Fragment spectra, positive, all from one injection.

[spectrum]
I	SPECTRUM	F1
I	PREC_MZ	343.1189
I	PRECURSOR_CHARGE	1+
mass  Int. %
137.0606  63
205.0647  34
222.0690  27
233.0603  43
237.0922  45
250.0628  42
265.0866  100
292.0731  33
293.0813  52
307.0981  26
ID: Ion C19H19O6+, likely [M+H]+ of C19H18O6; structure open. Retention time: 4.5 min.
Assigned peaks: 307.0981: C19H15O4+ (2 H2O lost) | 293.0813: C18H13O4+ (CH6O2 lost) | 292.0731: C18H12O4+• | 265.0866: C17H13O3+ (C2H6O3 lost) | 250.0628: C16H10O3+• | 237.0922: C16H13O2+ (C3H6O4 lost) | 233.0603: C16H9O2+ (C3H10O4 lost) | 222.0690: C15H10O2+• | 137.0606: C8H9O2+
Structure candidates for C19H18O6 [M+H]+, most likely first: Decarboxylated 8,5'-diferulic acid, COc1cc(C=Cc2cc(C=CC(=O)O)cc(OC)c2O)ccc1O: 14% | COc1cc(C=Cc2cc(O)c(OC)cc2C=CC(=O)O)ccc1O: 8% | something else: 78%

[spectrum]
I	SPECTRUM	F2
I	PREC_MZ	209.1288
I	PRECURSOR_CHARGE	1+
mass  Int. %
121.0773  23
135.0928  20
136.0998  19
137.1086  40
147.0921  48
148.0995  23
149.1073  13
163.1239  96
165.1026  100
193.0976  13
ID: The ion is C11H17N2O2+. Retention time: 3.8 min.
Assigned peaks: 193.0976: C10H13N2O2+ (CH4 lost) | 165.1026: C9H13N2O+ (C2H4O lost) | 163.1239: C10H15N2+ (CH2O2 lost) | 149.1073: C9H13N2+ (C2H4O2 lost) | 148.0995: C9H12N2+• | 147.0921: C9H11N2+ (C2H6O2 lost) | 137.1086: C8H13N2+ (C3H4O2 lost) | 136.0998: C8H12N2+• | 135.0928: C8H11N2+ (C3H6O2 lost) | 121.0773: C7H9N2+ (C4H8O2 lost)

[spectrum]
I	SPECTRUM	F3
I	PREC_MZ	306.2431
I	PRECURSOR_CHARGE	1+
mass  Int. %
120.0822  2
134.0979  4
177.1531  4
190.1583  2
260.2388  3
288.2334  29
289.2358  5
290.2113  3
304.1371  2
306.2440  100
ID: The ion is C19H32NO2+. Retention time: 5.0 min.
Assigned peaks: 306.2440: precursor | 288.2334: C19H30NO+ (H2O lost) | 260.2388: C18H30N+ (CH2O2 lost) | 177.1531: C12H19N+• | 134.0979: C9H12N+ (C10H20O2 lost) | 120.0822: C8H10N+ (C11H22O2 lost)

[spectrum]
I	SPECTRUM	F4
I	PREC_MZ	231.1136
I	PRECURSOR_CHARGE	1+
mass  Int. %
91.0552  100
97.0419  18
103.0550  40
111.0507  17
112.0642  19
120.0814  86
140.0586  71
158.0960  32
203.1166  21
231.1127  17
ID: Ion C13H15N2O2+, likely [M+H]+ of C13H14N2O2; structure open. Retention time: 3.5 min.
Assigned peaks: 231.1127: precursor | 140.0586: C6H8N2O2+• | 120.0814: C8H10N+ (C5H5NO2 lost) | 103.0550: C8H7+ (C5H8N2O2 lost) | 91.0552: C7H7+ (C6H8N2O2 lost)
Structure candidates for C13H14N2O2 [M+H]+, most likely first: 6-benzyl-4,7-diazaspiro[2.5]octane-5,8-dione, O=C1NC2(CC2)C(=O)NC1Cc1ccccc1: 10% | Streptodiketopiperazine B, C=C1NC(=O)C(Cc2ccccc2)N(C)C1=O: 8% | C=C1C(=O)NC(Cc2ccccc2)C(=O)N1C (in silico): 6% | 3-benzyl-6-ethylidenepiperazine-2,5-dione, CC=C1NC(=O)C(Cc2ccccc2)NC1=O (in silico): 4% | something else: 72%

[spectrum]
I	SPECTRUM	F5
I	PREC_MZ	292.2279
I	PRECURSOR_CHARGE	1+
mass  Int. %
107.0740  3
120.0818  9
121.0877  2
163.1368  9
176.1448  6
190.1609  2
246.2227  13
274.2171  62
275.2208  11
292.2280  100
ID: Ion C18H30NO2+, likely [M+H]+ of C18H29NO2; structure open. Retention time: 4.8 min.
Assigned peaks: 292.2280: precursor | 274.2171: C18H28NO+ (H2O lost) | 246.2227: C17H28N+ (CH2O2 lost) | 176.1448: C12H18N+ (C6H12O2 lost) | 163.1368: C11H17N+• | 120.0818: C8H10N+ (C10H20O2 lost)

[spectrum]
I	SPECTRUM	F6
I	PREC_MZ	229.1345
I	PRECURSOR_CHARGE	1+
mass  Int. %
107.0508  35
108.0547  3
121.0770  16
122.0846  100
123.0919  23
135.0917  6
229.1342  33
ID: Ion C14H17N2O+, likely [M+H]+ of C14H16N2O; structure open. Retention time: 4.5 min.
Assigned peaks: 229.1342: precursor | 135.0917: C8H11N2+ (C6H6O lost) | 123.0919: C7H11N2+ (C7H6O lost) | 122.0846: C7H10N2+• | 121.0770: C7H9N2+ (C7H8O lost) | 107.0508: C7H7O+ (C7H10N2 lost)

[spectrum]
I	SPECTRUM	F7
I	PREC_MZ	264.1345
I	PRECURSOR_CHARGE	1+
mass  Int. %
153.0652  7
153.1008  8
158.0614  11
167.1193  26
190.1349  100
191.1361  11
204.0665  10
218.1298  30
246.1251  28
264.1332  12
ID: The ion is C13H18N3O3+. Retention time: 3.8 min.
Assigned peaks: 264.1332: precursor | 246.1251: C13H16N3O2+ (H2O lost) | 218.1298: C12H16N3O+ (CH2O2 lost) | 204.0665: C11H10NO3+ (C2H8N2 lost) | 190.1349: C11H16N3+ (C2H2O3 lost) | 167.1193: C9H15N2O+ (C4H3NO2 lost) | 158.0614: C10H8NO+ (C3H10N2O2 lost)

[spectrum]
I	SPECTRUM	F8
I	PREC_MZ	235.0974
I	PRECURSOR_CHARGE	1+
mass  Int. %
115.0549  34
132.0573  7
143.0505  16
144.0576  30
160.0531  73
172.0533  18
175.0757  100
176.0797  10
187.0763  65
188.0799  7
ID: The ion is C13H15O4+. Retention time: 4.7 min.
Assigned peaks: 187.0763: C12H11O2+ (CH4O2 lost) | 175.0757: C11H11O2+ (C2H4O2 lost) | 172.0533: C11H8O2+• | 160.0531: C10H8O2+• | 144.0576: C10H8O+• | 143.0505: C10H7O+ (C3H8O3 lost) | 115.0549: C9H7+ (C4H8O4 lost)

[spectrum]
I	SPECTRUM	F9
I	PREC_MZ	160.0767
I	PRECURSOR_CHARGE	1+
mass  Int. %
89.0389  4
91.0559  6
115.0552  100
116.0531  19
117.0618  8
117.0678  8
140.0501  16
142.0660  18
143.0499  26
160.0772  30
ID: Ion C10H10NO+, likely [M+H]+ of C10H9NO; structure open. Retention time: 4.4 min.
Assigned peaks: 160.0772: precursor | 143.0499: C10H7O+ (NH3 lost) | 142.0660: C10H8N+ (H2O lost) | 115.0552: C9H7+ (CH3NO lost) | 91.0559: C7H7+ (C3H3NO lost) | 89.0389: C7H5+ (C3H5NO lost)

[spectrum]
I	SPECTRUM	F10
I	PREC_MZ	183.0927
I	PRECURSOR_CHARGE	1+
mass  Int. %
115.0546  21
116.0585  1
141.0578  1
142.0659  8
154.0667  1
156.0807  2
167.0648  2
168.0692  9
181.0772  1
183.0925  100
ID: The ion is C12H11N2+. Retention time: 3.4 min.
Assigned peaks: 183.0925: precursor | 168.0692: C11H8N2+• | 154.0667: C11H8N+ (CH3N lost) | 142.0659: C10H8N+ (C2H3N lost) | 115.0546: C9H7+ (C3H4N2 lost)

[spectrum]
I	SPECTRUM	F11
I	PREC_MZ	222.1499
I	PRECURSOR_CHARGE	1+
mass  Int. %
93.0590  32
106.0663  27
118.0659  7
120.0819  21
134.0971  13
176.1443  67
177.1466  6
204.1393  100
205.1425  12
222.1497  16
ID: The ion is C13H20NO2+. Retention time: 3.3 min.
Assigned peaks: 222.1497: precursor | 204.1393: C13H18NO+ (H2O lost) | 176.1443: C12H18N+ (CH2O2 lost) | 134.0971: C9H12N+ (C4H8O2 lost) | 120.0819: C8H10N+ (C5H10O2 lost) | 118.0659: C8H8N+ (C5H12O2 lost) | 106.0663: C7H8N+ (C6H12O2 lost) | 93.0590: C6H7N+•

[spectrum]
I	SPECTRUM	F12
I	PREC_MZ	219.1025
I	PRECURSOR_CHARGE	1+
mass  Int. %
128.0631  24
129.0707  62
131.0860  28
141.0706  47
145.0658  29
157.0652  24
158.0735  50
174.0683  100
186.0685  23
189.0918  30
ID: The ion is C13H15O3+. Retention time: 4.3 min.
Assigned peaks: 189.0918: C12H13O2+ (CH2O lost) | 186.0685: C12H10O2+• | 174.0683: C11H10O2+• | 158.0735: C11H10O+• | 157.0652: C11H9O+ (C2H6O2 lost) | 145.0658: C10H9O+ (C3H6O2 lost) | 141.0706: C11H9+ (C2H6O3 lost) | 131.0860: C10H11+ (C3H4O3 lost) | 129.0707: C10H9+ (C3H6O3 lost) | 128.0631: C10H8+•

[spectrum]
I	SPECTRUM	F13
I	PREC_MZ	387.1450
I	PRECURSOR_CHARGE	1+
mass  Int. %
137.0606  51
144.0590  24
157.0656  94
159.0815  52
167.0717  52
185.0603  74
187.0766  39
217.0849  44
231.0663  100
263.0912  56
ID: Ion C21H23O7+, likely [M+H]+ of C21H22O7; structure open. Retention time: 4.8 min.
Assigned peaks: 231.0663: C13H11O4+ (C8H12O3 lost) | 187.0766: C12H11O2+ | 185.0603: C12H9O2+ | 167.0717: C9H11O3+ | 159.0815: C11H11O+ | 157.0656: C11H9O+ | 144.0590: C10H8O+• | 137.0606: C8H9O2+

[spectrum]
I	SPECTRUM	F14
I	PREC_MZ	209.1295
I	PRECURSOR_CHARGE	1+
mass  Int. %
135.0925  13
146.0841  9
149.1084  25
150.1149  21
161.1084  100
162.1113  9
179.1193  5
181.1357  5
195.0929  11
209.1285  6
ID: The ion is C11H17N2O2+. Retention time: 3.4 min.
Assigned peaks: 209.1285: precursor | 181.1357: C10H17N2O+ (CO lost) | 179.1193: C10H15N2O+ (CH2O lost) | 161.1084: C10H13N2+ (CH4O2 lost) | 149.1084: C9H13N2+ (C2H4O2 lost) | 135.0925: C8H11N2+ (C3H6O2 lost)

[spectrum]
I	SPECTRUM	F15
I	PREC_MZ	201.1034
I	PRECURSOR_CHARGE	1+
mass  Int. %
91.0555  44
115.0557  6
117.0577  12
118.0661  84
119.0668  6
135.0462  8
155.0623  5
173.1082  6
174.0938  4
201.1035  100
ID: Ion C12H13N2O+, likely [M+H]+ of C12H12N2O; structure open. Retention time: 4.9 min.
Assigned peaks: 201.1035: precursor | 173.1082: C11H13N2+ (CO lost) | 155.0623: C10H7N2+ (C2H6O lost) | 118.0661: C8H8N+ (C4H5NO lost) | 117.0577: C8H7N+• | 115.0557: C9H7+ (C3H6N2O lost) | 91.0555: C7H7+ (C5H6N2O lost)
Structure candidates for C12H12N2O [M+H]+, most likely first: 4-benzylidene-2-ethyl-1H-imidazol-5-one, CCC1=NC(=Cc2ccccc2)C(=O)N1: 34% | 2-benzylidene-5-methyliminopyrrolidin-3-one, CN=C1CC(=O)C(=Cc2ccccc2)N1: 12% | 5-benzylidene-2,3-dimethylimidazol-4-one, CC1=NC(=Cc2ccccc2)C(=O)N1C: 5% | something else: 49%

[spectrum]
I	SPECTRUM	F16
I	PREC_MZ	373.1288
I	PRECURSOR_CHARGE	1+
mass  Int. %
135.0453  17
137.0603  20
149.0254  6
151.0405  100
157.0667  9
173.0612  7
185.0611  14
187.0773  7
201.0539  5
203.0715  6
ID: Ion C20H21O7+, likely [M+H]+ of C20H20O7; structure open. Retention time: 4.9 min.
Assigned peaks: 203.0715: C12H11O3+ (C8H10O4 lost) | 187.0773: C12H11O2+ (C8H10O5 lost) | 185.0611: C12H9O2+ (C8H12O5 lost) | 173.0612: C11H9O2+ | 157.0667: C11H9O+ | 151.0405: C8H7O3+ | 149.0254: C8H5O3+ | 137.0603: C8H9O2+ | 135.0453: C8H7O2+

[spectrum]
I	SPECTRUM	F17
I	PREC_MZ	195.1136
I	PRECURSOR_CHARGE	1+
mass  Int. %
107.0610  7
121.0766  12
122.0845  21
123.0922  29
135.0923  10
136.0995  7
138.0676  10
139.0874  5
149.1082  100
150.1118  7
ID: Ion C10H15N2O2+, likely [M+H]+ of C10H14N2O2; structure open. Retention time: 3.2 min.
Assigned peaks: 149.1082: C9H13N2+ (CH2O2 lost) | 139.0874: C7H11N2O+ (C3H4O lost) | 138.0676: C8H10O2+• | 135.0923: C8H11N2+ (C2H4O2 lost) | 123.0922: C7H11N2+ (C3H4O2 lost) | 122.0845: C7H10N2+• | 121.0766: C7H9N2+ (C3H6O2 lost) | 107.0610: C6H7N2+ (C4H8O2 lost)
Structure candidates for C10H14N2O2 [M+H]+, most likely first: 4-(5,6-dimethylpyrazin-2-yl)butanoic acid, Cc1ncc(CCCC(=O)O)nc1C: 10% | Cc1cnc(C)c(CCCC(=O)O)n1 (in silico): 7% | Cc1cnc(CCCC(=O)O)c(C)n1 (in silico): 4% | something else: 79%

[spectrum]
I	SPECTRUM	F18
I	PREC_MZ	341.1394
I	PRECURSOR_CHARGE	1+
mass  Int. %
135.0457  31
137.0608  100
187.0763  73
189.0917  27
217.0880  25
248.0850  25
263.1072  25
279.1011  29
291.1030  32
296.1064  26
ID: The ion is C20H21O5+. Retention time: 4.4 min.
Assigned peaks: 296.1064: C18H16O4+• | 291.1030: C19H15O3+ (CH6O2 lost) | 263.1072: C18H15O2+ (C2H6O3 lost) | 248.0850: C17H12O2+• | 217.0880: C13H13O3+ (C7H8O2 lost) | 189.0917: C12H13O2+ (C8H8O3 lost) | 187.0763: C12H11O2+ (C8H10O3 lost) | 137.0608: C8H9O2+ | 135.0457: C8H7O2+

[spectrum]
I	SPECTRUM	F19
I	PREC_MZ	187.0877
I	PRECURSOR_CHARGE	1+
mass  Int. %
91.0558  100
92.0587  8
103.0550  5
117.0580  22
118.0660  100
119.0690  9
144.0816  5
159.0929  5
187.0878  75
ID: Ion C11H11N2O+, likely [M+H]+ of C11H10N2O; structure open. Retention time: 4.2 min.
Assigned peaks: 187.0878: precursor | 159.0929: C10H11N2+ (CO lost) | 144.0816: C10H10N+ (HNCO lost) | 118.0660: C8H8N+ (C3H3NO lost) | 117.0580: C8H7N+• | 103.0550: C8H7+ (C3H4N2O lost) | 91.0558: C7H7+ (C4H4N2O lost)
Structure candidates for C11H10N2O [M+H]+, most likely first: 4-benzylidene-2-methyl-1H-imidazol-5-one, CC1=NC(=Cc2ccccc2)C(=O)N1: 28% | something else: 72%

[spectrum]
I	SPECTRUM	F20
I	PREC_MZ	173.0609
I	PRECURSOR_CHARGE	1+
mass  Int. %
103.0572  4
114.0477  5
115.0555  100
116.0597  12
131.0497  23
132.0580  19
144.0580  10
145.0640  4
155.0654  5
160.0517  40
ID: The ion is C11H9O2+. May be an in-source fragment. Retention time: 4.8 min.
Assigned peaks: 132.0580: C9H8O+• | 131.0497: C9H7O+ (C2H2O lost) | 115.0555: C9H7+ (C2H2O2 lost)

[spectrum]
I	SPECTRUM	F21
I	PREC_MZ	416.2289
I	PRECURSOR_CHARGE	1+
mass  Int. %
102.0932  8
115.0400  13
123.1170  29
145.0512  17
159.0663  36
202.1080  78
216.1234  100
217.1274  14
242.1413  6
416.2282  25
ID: Ion C20H34NO8+, likely [M+H]+ of C20H33NO8; structure open. Retention time: 3.4 min.
Assigned peaks: 416.2282: precursor | 242.1413: C12H20NO4+ (C8H14O4 lost) | 216.1234: C10H18NO4+ | 202.1080: C9H16NO4+ | 159.0663: C7H11O4+ | 145.0512: C6H9O4+ | 123.1170: C9H15+ | 115.0400: C5H7O3+
Structure candidates for C20H33NO8 [M+H]+, most likely first: COC(=O)CCC(=O)OCCN1C(C)(C)CC(OC(=O)CCC(=O)O)CC1(C)C (in silico): 17% | something else: 83%

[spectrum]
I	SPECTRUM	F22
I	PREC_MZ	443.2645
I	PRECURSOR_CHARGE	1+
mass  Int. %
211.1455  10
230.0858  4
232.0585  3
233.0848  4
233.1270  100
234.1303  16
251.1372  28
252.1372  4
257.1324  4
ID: The ion is C22H36N4NaO4+. Retention time: 3.4 min.
Assigned peaks: 251.1372: C11H20N2NaO3+ (C11H16N2O lost) | 211.1455: C11H19N2O2+

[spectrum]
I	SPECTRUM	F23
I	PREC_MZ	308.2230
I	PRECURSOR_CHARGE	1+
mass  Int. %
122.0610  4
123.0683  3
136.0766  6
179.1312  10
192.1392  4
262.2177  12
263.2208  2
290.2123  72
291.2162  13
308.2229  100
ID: Ion C18H30NO3+, likely [M+H]+ of C18H29NO3; structure open. Retention time: 4.7 min.
Assigned peaks: 308.2229: precursor | 290.2123: C18H28NO2+ (H2O lost) | 262.2177: C17H28NO+ (CH2O2 lost) | 192.1392: C12H18NO+ (C6H12O2 lost) | 179.1312: C11H17NO+• | 136.0766: C8H10NO+ (C10H20O2 lost) | 122.0610: C7H8NO+ (C11H22O2 lost)

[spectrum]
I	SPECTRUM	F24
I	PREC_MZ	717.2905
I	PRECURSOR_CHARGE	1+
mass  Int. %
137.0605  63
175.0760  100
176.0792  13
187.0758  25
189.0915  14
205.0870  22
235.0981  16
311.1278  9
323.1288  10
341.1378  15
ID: The ion is C40H45O12+. Retention time: 4.7 min.
Assigned peaks: 323.1288: C20H19O4+ | 311.1278: C19H19O4+ | 235.0981: C13H15O4+ | 205.0870: C12H13O3+ | 189.0915: C12H13O2+ | 187.0758: C12H11O2+ | 175.0760: C11H11O2+ | 137.0605: C8H9O2+
Structure candidates for C20H22O6 [2M+H]+, most likely first: pinoresinol, COc1cc(C2OCC3C(c4ccc(O)c(OC)c4)OCC23)ccc1O: 30% | COc1ccc(C2OCC3C(c4ccc(OC)c(O)c4)OCC23)cc1O: 4% | something else: 66%

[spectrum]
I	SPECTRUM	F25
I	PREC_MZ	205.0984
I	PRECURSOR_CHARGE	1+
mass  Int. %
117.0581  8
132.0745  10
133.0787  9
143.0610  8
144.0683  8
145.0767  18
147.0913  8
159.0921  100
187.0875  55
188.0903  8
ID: Ion C11H13N2O2+, likely [M+H]+ of C11H12N2O2; structure open. Retention time: 3.4 min.
Assigned peaks: 187.0875: C11H11N2O+ (H2O lost) | 159.0921: C10H11N2+ (CH2O2 lost) | 145.0767: C9H9N2+ (C2H4O2 lost) | 143.0610: C9H7N2+ (C2H6O2 lost)

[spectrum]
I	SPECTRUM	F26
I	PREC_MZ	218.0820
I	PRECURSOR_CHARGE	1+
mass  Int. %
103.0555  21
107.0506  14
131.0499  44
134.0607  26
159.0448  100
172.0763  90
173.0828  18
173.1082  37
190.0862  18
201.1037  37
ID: Ion C12H12NO3+, likely [M+H]+ of C12H11NO3; structure open. Retention time: 3.7 min.
Assigned peaks: 172.0763: C11H10NO+ (CH2O2 lost) | 159.0448: C10H7O2+ (C2H5NO lost) | 134.0607: C8H8NO+ (C4H4O2 lost) | 131.0499: C9H7O+ (C3H5NO2 lost) | 107.0506: C7H7O+ (C5H5NO2 lost) | 103.0555: C8H7+ (C4H5NO3 lost)

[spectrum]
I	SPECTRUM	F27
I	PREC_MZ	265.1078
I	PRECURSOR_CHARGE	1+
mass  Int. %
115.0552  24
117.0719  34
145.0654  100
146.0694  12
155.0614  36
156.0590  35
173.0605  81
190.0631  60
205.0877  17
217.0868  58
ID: The ion is C14H17O5+. Retention time: 4.7 min.
Assigned peaks: 217.0868: C13H13O3+ (CH4O2 lost) | 205.0877: C12H13O3+ (C2H4O2 lost) | 190.0631: C11H10O3+• | 173.0605: C11H9O2+ (C3H8O3 lost) | 156.0590: C11H8O+• | 145.0654: C10H9O+ (C4H8O4 lost) | 115.0552: C9H7+ (C5H10O5 lost)
Structure candidates, most likely first: COC(=O)C=CC=Cc1cc(OC)c(O)c(OC)c1 as [M+H]+: 6% | COc1cc(C2OCC3C(O)OCC23)cc(OC)c1O as [M+H-H2O]+: 5% | something else: 89%

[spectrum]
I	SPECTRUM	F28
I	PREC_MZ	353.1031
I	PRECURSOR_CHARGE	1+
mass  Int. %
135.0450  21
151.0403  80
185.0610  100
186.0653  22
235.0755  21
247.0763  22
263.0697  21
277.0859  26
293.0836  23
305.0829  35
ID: The ion is C20H17O6+. Retention time: 4.5 min.
Assigned peaks: 305.0829: C19H13O4+ (CH4O2 lost) | 293.0836: C18H13O4+ (C2H4O2 lost) | 247.0763: C17H11O2+ (C3H6O4 lost) | 235.0755: C16H11O2+ (C4H6O4 lost) | 185.0610: C12H9O2+ (C8H8O4 lost) | 151.0403: C8H7O3+ | 135.0450: C8H7O2+

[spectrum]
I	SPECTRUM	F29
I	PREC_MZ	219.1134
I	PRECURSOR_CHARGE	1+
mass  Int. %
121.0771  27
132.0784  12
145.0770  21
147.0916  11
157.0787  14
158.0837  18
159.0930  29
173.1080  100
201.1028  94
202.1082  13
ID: Ion C12H15N2O2+, likely [M+H]+ of C12H14N2O2; structure open. Retention time: 3.7 min.
Assigned peaks: 201.1028: C12H13N2O+ (H2O lost) | 173.1080: C11H13N2+ (CH2O2 lost) | 159.0930: C10H11N2+ (C2H4O2 lost) | 147.0916: C9H11N2+ (C3H4O2 lost) | 145.0770: C9H9N2+ (C3H6O2 lost) | 121.0771: C7H9N2+ (C5H6O2 lost)
Structure candidates for C12H14N2O2 [M+H]+, most likely first: [5-[(3,6-dimethylpyrazin-2-yl)methyl]furan-2-yl]methanol, Cc1cnc(C)c(Cc2ccc(CO)o2)n1: 6% | [5-[(3,5-dimethylpyrazin-2-yl)methyl]furan-2-yl]methanol, Cc1cnc(Cc2ccc(CO)o2)c(C)n1: 5% | something else: 89%

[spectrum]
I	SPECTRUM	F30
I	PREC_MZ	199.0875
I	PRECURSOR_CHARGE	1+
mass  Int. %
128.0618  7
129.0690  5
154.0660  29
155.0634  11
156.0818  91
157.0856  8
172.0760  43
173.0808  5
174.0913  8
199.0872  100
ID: Ion C12H11N2O+, likely [M+H]+ of C12H10N2O; structure open. Retention time: 3.8 min.
Assigned peaks: 199.0872: precursor | 172.0760: C11H10NO+ (HCN lost) | 156.0818: C11H10N+ (HNCO lost) | 154.0660: C11H8N+ (CH3NO lost)
Structure candidates, most likely first: 5-phenylpyridine-3-carboxamide, NC(=O)c1cncc(-c2ccccc2)c1 as [M+H]+: 38% | cycloocta[b]pyridine-3-carboxamide, NC(=O)c1cnc2c(c1)C=CC=CC=C2 as [M+H]+: 7% | 1-phenylpyridin-1-ium-3-carboxamide, NC(=O)c1ccc[n+](-c2ccccc2)c1 as [M]+: 3% | something else: 52%

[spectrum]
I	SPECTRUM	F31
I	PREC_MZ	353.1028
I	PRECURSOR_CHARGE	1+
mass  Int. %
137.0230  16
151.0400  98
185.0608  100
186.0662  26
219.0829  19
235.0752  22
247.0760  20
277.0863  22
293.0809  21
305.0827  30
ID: The ion is C20H17O6+. Retention time: 4.9 min.
Assigned peaks: 305.0827: C19H13O4+ (CH4O2 lost) | 277.0863: C18H13O3+ (C2H4O3 lost) | 247.0760: C17H11O2+ (C3H6O4 lost) | 219.0829: C16H11O+ (C4H6O5 lost) | 185.0608: C12H9O2+ (C8H8O4 lost) | 151.0400: C8H7O3+

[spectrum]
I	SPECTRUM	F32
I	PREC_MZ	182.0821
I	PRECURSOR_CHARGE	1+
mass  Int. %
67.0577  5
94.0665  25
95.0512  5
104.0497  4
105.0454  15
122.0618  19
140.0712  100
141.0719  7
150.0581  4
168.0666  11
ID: Ion C9H12NO3+, likely [M+H]+ of C9H11NO3; structure open. Retention time: 2.9 min.
Assigned peaks: 168.0666: C8H10NO3+ (CH2 lost) | 140.0712: C7H10NO2+ (C2H2O lost) | 122.0618: C7H8NO+ (C2H4O2 lost) | 104.0497: C7H6N+ (C2H6O3 lost) | 94.0665: C6H8N+ (C3H4O3 lost)

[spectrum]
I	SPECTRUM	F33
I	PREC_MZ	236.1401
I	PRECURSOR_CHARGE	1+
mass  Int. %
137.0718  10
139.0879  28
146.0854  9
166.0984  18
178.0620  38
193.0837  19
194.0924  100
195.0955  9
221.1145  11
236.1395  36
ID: Ion C12H18N3O2+, likely [M+H]+ of C12H17N3O2; structure open. Retention time: 4.3 min.
Assigned peaks: 236.1395: precursor | 194.0924: C9H12N3O2+ (C3H6 lost) | 178.0620: C8H8N3O2+ (C4H10 lost) | 166.0984: C8H12N3O+ (C4H6O lost) | 139.0879: C7H11N2O+ (C5H7NO lost) | 137.0718: C7H9N2O+ (C5H9NO lost)

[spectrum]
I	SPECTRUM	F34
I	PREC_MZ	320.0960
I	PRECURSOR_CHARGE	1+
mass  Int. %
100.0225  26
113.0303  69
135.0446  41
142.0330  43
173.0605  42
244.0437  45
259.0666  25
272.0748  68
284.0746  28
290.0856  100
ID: Ion C16H18NO4S+, likely [M+H]+ of C16H17NO4S; structure open. Retention time: 4.9 min.
Assigned peaks: 290.0856: C15H16NO3S+ (CH2O lost) | 284.0746: C16H14NO2S+ (2 H2O lost) | 272.0748: C15H14NO2S+ (CH4O2 lost) | 259.0666: C14H13NO2S+• | 244.0437: C13H10NO2S+ (C3H8O2 lost) | 173.0605: C11H9O2+ (C5H9NO2S lost) | 142.0330: C6H8NOS+ (C10H10O3 lost) | 135.0446: C8H7O2+ (C8H11NO2S lost) | 100.0225: C4H6NS+

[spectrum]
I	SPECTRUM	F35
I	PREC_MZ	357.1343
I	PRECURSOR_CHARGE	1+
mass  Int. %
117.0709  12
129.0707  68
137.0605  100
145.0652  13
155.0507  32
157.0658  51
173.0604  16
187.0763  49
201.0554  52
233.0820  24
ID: Ion C20H21O6+, likely [M+H]+ of C20H20O6; structure open. Retention time: 4.8 min.
Assigned peaks: 233.0820: C13H13O4+ (C7H8O2 lost) | 201.0554: C12H9O3+ (C8H12O3 lost) | 187.0763: C12H11O2+ (C8H10O4 lost) | 173.0604: C11H9O2+ (C9H12O4 lost) | 157.0658: C11H9O+ | 155.0507: C11H7O+ | 145.0652: C10H9O+ | 137.0605: C8H9O2+ | 129.0707: C10H9+ | 117.0709: C9H9+
Structure candidates for C20H20O6 [M+H]+, most likely first: Conidendrin, COc1cc(C2c3cc(O)c(OC)cc3CC3C(=O)OCC32)ccc1O: 27% | 3,4-bis[(4-hydroxy-3-methoxyphenyl)methyl]-2H-furan-5-one, COc1cc(CC2=C(Cc3ccc(O)c(OC)c3)C(=O)OC2)ccc1O: 18% | C=C1C(=O)OCC1C(c1ccc(O)c(OC)c1)c1ccc(O)c(OC)c1: 17% | COc1cc(C2c3cc(O)c(OC)cc3C=C(CO)C2C=O)ccc1O: 6% | something else: 32%

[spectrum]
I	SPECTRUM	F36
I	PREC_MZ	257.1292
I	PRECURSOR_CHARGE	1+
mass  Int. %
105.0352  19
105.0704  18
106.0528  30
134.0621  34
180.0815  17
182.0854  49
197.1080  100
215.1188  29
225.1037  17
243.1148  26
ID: The ion is C15H17N2O2+. Retention time: 5.1 min.
Assigned peaks: 243.1148: C14H15N2O2+ (CH2 lost) | 225.1037: C14H13N2O+ (CH4O lost) | 215.1188: C13H15N2O+ (C2H2O lost) | 197.1080: C13H13N2+ (C2H4O2 lost) | 182.0854: C12H10N2+• | 180.0815: C13H10N+ (C2H7NO2 lost) | 134.0621: C8H8NO+ (C7H9NO lost) | 106.0528: C6H6N2+• | 105.0704: C8H9+ (C7H8N2O2 lost) | 105.0352: C7H5O+ (C8H12N2O lost)

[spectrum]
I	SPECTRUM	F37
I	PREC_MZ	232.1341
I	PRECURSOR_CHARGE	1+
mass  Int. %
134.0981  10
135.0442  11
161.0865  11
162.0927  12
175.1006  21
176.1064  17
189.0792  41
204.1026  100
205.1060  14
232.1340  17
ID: The ion is C14H18NO2+. Retention time: 5.3 min.
Assigned peaks: 232.1340: precursor | 204.1026: C12H14NO2+ (C2H4 lost) | 189.0792: C11H11NO2+• | 175.1006: C11H13NO+• | 162.0927: C10H12NO+ (C4H6O lost) | 135.0442: C8H7O2+ (C6H11N lost) | 134.0981: C9H12N+ (C5H6O2 lost)
Structure candidates for C14H17NO2 [M+H]+, most likely first: 6-ethoxy-2,2,4-trimethylquinolin-8-one, CCOC1=CC(=O)C2=NC(C)(C)C=C(C)C2=C1: 16% | something else: 84%

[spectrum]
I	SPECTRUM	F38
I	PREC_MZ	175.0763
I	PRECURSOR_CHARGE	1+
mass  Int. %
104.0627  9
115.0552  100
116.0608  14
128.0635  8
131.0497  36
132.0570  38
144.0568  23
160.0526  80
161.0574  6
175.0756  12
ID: The ion is C11H11O2+. Retention time: 4.7 min.
Assigned peaks: 175.0756: precursor | 160.0526: C10H8O2+• | 132.0570: C9H8O+• | 131.0497: C9H7O+ (C2H4O lost) | 115.0552: C9H7+ (C2H4O2 lost)

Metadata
Source given for the study: food metagenome
Instrument: maXis
Material: Sesame_oil
Setting: liquid
Extract: ethanol-water (9:1)
Food category: food_source_plant
Method: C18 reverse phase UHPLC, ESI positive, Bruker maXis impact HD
Dataset: GFOP - Food - Beverage - Data set 1
